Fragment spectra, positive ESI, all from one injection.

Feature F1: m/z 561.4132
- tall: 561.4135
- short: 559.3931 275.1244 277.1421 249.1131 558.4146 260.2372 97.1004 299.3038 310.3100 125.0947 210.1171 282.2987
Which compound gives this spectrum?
Not annotated. Retention time: 9.9 min.

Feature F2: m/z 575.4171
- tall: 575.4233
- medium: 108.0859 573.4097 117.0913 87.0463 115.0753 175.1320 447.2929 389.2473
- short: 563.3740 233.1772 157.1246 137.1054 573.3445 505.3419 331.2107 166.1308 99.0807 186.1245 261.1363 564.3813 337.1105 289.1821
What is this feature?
No annotation. Retention time: 10.2 min.

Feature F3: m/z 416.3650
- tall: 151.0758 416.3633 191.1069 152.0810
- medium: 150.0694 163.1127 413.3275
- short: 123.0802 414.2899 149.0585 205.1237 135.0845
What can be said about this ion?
Not annotated. Retention time: 10.4 min.

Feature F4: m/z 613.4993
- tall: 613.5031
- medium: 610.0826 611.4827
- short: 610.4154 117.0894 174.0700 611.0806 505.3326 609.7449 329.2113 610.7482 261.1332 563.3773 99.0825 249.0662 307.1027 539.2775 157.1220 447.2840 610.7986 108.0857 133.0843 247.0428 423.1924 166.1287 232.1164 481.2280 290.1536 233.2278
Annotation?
Unassigned. Retention time: 10.6 min.

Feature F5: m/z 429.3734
- tall: 165.0913 [C10H13O2+]
- medium: 164.0840 205.1232 [C13H17O2+] 166.0953 177.0908 [C11H13O2+] 191.1071 [C12H15O2+] 163.1125 [C11H15O+] 429.3734 [C29H49O2+ (precursor)] 149.0966 [C10H13O+] 219.1376 [C14H19O2+]
- short: 137.0957 [C9H13O+] 175.1119 [C12H15O+] 233.1554 136.0887 178.0972 159.1171 201.1274 206.1267 139.0743 247.1688 95.0848 215.1432 135.0806 187.1121 173.1329 289.2174 107.0867 303.2317 177.1277 179.1064 189.1263 192.1127 261.1862 133.1025 121.0650 151.0760
Annotation?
C29H49O2+; most likely C29H48O2 as [M+H]+. No structure assigned. Likely class: Prenol lipids. Retention time: 10.6 min.
Structure candidates for C29H48O2 [M+H]+, most likely first: 30% C=C(C)CCCC(C)CCCC(C)CCCC1(C)CCc2c(C)c(O)c(C)c(C)c2O1; 3% C=C(C)C(CCC(C)CCCC(C)C)CCC1(C)CCc2c(C)c(O)c(C)c(C)c2O1; 67% something else

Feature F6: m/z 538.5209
- tall: 264.2693 [C18H34N+]
- medium: 265.2730 282.2797 [C18H36NO+] 252.2690 [C17H34N+]
- short: 336.8018 520.5115 253.2718 381.7996 283.2805 426.7976 444.8105 256.2635 489.8081 318.7935 408.7893 236.2384 266.2763 471.7978 521.5129 354.8137 363.7928 109.1007 415.8075
What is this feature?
Head-group and chain ions give ceramide: Cer 18:1;O2/16:0, C34H67NO3, [M+H]+. Retention time: 10.8 min.

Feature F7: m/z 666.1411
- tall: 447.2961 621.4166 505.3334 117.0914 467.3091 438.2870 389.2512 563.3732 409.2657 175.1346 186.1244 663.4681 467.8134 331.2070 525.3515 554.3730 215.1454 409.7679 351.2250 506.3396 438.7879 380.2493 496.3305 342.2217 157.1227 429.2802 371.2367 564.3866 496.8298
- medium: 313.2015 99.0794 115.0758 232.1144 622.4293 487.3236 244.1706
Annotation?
Unassigned. Retention time: 11.2 min.

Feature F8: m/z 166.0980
- tall: 124.0873 [C6H10N3+ (C2H2O lost)]
- medium: 125.0897 123.0921 [C7H11N2+ (HNCO lost)] 125.0723 [C6H9N2O+ (C2H3N lost)] 107.0606 [C6H7N2+ (C2H5NO lost)] 149.0738 83.0612 [C4H7N2+ (C4H5NO lost)]
- short: 147.0935
Identity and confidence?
C8H12N3O+; most likely C8H11N3O as [M+H]+. No structure assigned. Likely class: Organonitrogen compounds. Retention time: 12.1 min.
Structure candidates for C8H11N3O [M+H]+, most likely first: 5% N-(4,6-dimethylpyrimidin-2-yl)acetamide, CC(=O)Nc1nc(C)cc(C)n1; 5% N-(2,5-dimethylpyrimidin-4-yl)acetamide, CC(=O)Nc1nc(C)ncc1C (in silico); 90% something else

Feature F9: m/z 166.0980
- tall: 124.0870 [C6H10N3+ (C2H2O lost)]
- medium: 83.0617 [C4H7N2+ (C4H5NO lost)] 125.0878 107.0631 123.0898 [C7H11N2+ (HNCO lost)]
- short: 148.0876 [C8H10N3+ (H2O lost)] 120.0810 147.0890 135.0931 164.1190 122.0758 126.0661 79.0532 123.0560 164.0796 149.1077
What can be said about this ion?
C8H12N3O+; most likely C8H11N3O as [M+H]+. No structure assigned. Likely class: Organonitrogen compounds. Retention time: 12.1 min.
Structure candidates for C8H11N3O [M+H]+, most likely first: 5% N-(4,6-dimethylpyrimidin-2-yl)acetamide, CC(=O)Nc1nc(C)cc(C)n1; 5% N-(2,5-dimethylpyrimidin-4-yl)acetamide, CC(=O)Nc1nc(C)ncc1C (in silico); 90% something else

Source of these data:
Organism or sample type: Homo sapiens
Acquired on: maXis
Preparation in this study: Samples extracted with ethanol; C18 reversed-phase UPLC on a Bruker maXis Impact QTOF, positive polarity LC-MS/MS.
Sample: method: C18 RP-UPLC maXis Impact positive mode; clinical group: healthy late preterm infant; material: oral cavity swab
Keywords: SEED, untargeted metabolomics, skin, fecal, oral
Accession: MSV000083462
